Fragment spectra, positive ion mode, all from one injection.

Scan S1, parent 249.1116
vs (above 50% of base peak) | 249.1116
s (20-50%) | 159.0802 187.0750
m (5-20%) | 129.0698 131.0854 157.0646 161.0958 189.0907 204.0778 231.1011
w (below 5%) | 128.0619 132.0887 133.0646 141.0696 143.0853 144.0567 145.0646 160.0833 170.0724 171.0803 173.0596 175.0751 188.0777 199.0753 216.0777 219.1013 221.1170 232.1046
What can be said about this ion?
Ion formula C14H17O4+; adduct and structure open. Retention 2.6 min.

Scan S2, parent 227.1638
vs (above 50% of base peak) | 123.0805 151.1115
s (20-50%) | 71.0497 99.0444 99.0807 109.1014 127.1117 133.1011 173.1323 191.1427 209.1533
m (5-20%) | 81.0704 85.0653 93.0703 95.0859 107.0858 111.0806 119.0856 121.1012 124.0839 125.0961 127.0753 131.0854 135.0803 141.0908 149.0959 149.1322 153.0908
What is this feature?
Peaks explained: 209.1533 C13H21O2+, 151.1115 C10H15O+, 123.0805 C8H11O+, 109.1014 C8H13+. C13H23O3+; most likely C13H22O3 as [M+H]+. No structure assigned. Retention 2.7 min.
Ranked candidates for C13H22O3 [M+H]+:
- 19% 6,6-dimethyl-2,5,10-undecanetrione, CC(=O)CCCC(C)(C)C(=O)CCC(C)=O
- 81% none of these

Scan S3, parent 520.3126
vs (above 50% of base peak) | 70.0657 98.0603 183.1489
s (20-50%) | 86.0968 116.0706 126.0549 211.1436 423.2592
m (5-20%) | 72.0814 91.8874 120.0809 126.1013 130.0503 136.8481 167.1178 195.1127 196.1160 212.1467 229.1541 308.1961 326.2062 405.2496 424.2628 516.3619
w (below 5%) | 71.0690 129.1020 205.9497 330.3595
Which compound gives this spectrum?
C26H42N5O6+; most likely C26H41N5O6 as [M+H]+. No structure assigned. Likely class: Polypeptides. Retention 2.6 min.
Ranked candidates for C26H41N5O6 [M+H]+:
- 11% CC(C)CC(NC(=O)C1CCCN1C(=O)C1CCCN1C(=O)C1CCCN1)C(=O)N1CCCC1C(=O)O (in silico)
- 89% none of these

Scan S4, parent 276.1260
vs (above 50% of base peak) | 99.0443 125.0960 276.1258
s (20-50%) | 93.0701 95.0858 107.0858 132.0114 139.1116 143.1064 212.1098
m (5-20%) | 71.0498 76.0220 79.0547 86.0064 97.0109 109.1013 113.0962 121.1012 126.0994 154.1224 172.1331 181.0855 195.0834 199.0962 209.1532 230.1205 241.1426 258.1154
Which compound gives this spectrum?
Main product ions: 125.0960 C8H13O+, 99.0443 C5H7O2+, 95.0858 C7H11+. C12H22NO4S+; most likely C12H21NO4S as [M+H]+. No structure assigned. Likely class: Carboxylic acids and derivatives. Retention 2.7 min.

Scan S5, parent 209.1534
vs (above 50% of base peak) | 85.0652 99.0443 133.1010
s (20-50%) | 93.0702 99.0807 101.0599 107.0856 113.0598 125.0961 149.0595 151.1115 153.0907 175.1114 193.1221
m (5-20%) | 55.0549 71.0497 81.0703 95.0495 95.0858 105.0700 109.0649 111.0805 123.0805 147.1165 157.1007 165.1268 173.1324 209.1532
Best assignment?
Ion formula C13H21O2+; adduct and structure open. Retention 2.6 min.

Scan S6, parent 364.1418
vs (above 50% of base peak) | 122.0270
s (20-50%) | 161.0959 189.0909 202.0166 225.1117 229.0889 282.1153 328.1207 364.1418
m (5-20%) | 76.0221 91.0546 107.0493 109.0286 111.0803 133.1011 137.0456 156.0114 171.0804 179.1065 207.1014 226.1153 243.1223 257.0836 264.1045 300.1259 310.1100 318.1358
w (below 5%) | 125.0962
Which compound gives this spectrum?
C15H26NO7S+; most likely C15H25NO7S as [M+H]+. No structure assigned. Likely class: Carboxylic acids and derivatives. Retention 2.7 min.

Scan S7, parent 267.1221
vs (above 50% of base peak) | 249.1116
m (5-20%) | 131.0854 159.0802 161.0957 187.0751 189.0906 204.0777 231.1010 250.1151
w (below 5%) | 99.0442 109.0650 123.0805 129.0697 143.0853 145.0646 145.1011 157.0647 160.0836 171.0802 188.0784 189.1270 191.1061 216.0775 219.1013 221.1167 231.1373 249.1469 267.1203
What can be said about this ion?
C14H19O5+; most likely C14H18O5 as [M+H]+. No structure assigned. Retention 2.7 min.

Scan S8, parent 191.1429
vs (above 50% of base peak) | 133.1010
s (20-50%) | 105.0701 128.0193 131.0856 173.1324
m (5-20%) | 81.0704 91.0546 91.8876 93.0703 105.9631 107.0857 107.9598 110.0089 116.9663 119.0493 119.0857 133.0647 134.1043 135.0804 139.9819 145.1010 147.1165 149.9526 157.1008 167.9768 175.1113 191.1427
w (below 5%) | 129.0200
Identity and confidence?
Ion formula C13H19O+; adduct and structure open. Retention 2.5 min.

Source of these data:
Species: Homo sapiens
Acquired on: Q Exactive
Study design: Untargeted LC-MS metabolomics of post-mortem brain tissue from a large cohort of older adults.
Material: brain tissue
Project: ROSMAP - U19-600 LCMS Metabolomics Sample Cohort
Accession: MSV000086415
